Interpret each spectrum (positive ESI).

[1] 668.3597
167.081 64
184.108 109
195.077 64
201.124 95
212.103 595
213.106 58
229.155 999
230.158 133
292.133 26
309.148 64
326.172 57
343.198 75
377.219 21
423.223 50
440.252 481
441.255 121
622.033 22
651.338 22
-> Ion C30H50N7O10+, likely [M+H]+ of C30H49N7O10; structure open. Class: Peptidomimetics. Retention time: 229 s.
Peak formulas, by exact mass: 167.081: C8H11N2O2+; 184.108: C8H14N3O2+; 201.124: C9H17N2O3+; 229.155: C11H21N2O3+; 423.223: C20H31N4O6+; 440.252: C25H34N3O4+

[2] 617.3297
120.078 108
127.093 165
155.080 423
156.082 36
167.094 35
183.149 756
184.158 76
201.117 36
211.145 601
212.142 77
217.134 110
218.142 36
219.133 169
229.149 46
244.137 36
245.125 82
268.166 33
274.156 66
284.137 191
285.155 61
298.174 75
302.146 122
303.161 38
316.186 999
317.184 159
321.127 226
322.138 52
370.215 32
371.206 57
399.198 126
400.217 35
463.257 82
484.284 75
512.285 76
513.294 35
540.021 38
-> Ion C30H45N6O8+, likely [M+H]+ of C30H44N6O8; structure open. Class: Polypeptides. Retention time: 241 s.
Peak formulas, by exact mass: 155.080: C7H11N2O2+; 183.149: C10H19N2O+; 211.145: C16H19+; 212.142: C15H18N+; 217.134: C13H17N2O+; 274.156: C20H20N+; 284.137: C16H18N3O2+; 298.174: C14H24N3O4+; 317.184: C18H25N2O3+; 322.138: C15H20N3O5+; 463.257: C28H35N2O4+; 484.284: C25H42NO8+; 512.285: C27H38N5O5+
Possible structures for C30H44N6O8 [M+H]+ (probability): CC(C)CC(NC(=O)C1CCCN1C(=O)C(Cc1ccccc1)NC(=O)C1CCCN1C(=O)CN)C(=O)NC(CO)C(=O)O (in silico): 0.08; CCC(C)C(NC(=O)C1CCCN1C(=O)C(Cc1ccccc1)NC(=O)C1CCCN1C(=O)CN)C(=O)NC(CO)C(=O)O (in silico): 0.08; other: 0.84

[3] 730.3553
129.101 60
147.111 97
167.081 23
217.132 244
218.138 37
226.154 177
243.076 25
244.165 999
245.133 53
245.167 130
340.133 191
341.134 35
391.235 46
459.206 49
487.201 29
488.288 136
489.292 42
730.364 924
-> Not annotated. Retention time: 241 s.

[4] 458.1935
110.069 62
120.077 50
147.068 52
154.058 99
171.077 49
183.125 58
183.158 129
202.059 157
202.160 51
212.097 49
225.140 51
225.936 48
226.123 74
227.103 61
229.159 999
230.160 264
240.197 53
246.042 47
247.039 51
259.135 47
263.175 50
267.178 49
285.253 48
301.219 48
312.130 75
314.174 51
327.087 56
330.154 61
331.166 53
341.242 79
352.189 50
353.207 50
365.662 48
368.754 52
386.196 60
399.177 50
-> No annotation. Retention time: 276 s.

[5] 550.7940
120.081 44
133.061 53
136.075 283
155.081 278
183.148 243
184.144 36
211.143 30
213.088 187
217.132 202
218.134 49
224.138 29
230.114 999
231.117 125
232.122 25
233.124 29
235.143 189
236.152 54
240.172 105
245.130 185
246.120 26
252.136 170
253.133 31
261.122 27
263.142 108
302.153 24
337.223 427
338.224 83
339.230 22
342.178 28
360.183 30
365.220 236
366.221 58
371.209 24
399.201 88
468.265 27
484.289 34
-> Not annotated. Retention time: 279 s.

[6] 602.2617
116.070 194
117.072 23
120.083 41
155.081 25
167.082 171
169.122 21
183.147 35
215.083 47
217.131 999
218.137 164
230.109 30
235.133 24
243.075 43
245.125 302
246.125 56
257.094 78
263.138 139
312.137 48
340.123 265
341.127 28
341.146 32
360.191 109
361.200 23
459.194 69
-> Ion C29H40N5O7S+, likely [M+H]+ of C29H39N5O7S; structure open. Retention time: 287 s.
Peak formulas, by exact mass: 116.070: C5H10NO2+; 120.083: C5H14NS+; 167.082: C8H11N2O2+; 263.138: C14H19N2O3+
Possible structures for C29H39N5O7S [M+H]+ (probability): CSCCC(NC(=O)C1CCC(=O)N1)C(=O)N1CCCC1C(=O)NC(Cc1ccccc1)C(=O)N1CCCC1C(=O)O (in silico): 0.22; other: 0.78

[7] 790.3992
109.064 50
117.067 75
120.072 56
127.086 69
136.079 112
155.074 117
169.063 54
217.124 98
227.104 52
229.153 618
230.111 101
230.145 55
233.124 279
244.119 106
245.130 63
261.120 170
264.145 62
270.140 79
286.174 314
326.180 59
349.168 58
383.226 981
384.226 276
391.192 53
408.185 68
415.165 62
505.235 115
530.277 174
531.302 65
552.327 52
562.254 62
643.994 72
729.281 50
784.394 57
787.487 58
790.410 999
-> No annotation. Retention time: 287 s.

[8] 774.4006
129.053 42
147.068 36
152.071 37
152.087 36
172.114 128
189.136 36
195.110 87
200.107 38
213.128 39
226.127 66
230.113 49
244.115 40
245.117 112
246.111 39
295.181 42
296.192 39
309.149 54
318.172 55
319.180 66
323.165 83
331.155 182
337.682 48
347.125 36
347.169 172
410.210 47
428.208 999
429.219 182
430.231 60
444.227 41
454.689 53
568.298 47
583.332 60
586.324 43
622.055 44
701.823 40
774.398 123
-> Not annotated. Retention time: 312 s.

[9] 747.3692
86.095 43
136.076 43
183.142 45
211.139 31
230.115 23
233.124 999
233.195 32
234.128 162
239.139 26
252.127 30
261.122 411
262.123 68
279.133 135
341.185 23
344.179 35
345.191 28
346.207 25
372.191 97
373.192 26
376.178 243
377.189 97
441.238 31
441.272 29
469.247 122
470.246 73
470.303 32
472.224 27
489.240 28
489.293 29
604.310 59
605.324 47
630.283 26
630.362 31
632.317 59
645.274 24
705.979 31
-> Ion C39H51N6O9+, likely [M+H]+ of C39H50N6O9; structure open. Class: Polypeptides. Retention time: 318 s.
Peak formulas, by exact mass: 86.095: C5H12N+; 233.124: C8H17N4O4+; 261.122: C14H17N2O3+; 470.246: C22H36N3O8+

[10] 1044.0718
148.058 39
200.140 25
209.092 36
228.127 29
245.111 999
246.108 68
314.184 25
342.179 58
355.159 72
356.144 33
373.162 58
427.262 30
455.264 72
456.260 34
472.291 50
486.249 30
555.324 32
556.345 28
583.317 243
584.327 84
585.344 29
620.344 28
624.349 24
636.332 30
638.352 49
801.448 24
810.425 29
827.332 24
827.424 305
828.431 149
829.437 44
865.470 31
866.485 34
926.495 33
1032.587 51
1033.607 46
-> No confident match or formula. Retention time: 336 s.

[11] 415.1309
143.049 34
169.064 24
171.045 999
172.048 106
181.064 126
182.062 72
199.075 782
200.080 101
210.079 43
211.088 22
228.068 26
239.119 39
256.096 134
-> Putatively nafcillin (C21H22N2O5S, [M+H]+): CCOc1ccc2ccccc2c1C(=O)NC1C(=O)N2C1SC(C)(C)C2C(=O)O. Class: Carboxylic acids and derivatives. Retention time: 363 s.
Peak formulas, by exact mass: 143.049: C10H7O+; 171.045: C8H11O2S+; 182.062: C9H12NOS+; 210.079: C7H16NO4S+; 211.088: C10H15N2OS+

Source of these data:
Sample origin: Staphylococcus aureus
Mass spectrometer: impact
Sample metadata: time: 3.75 h; method: positive polarity, MS2; strain: D712; medium: RPMI + 10% LB
Dataset: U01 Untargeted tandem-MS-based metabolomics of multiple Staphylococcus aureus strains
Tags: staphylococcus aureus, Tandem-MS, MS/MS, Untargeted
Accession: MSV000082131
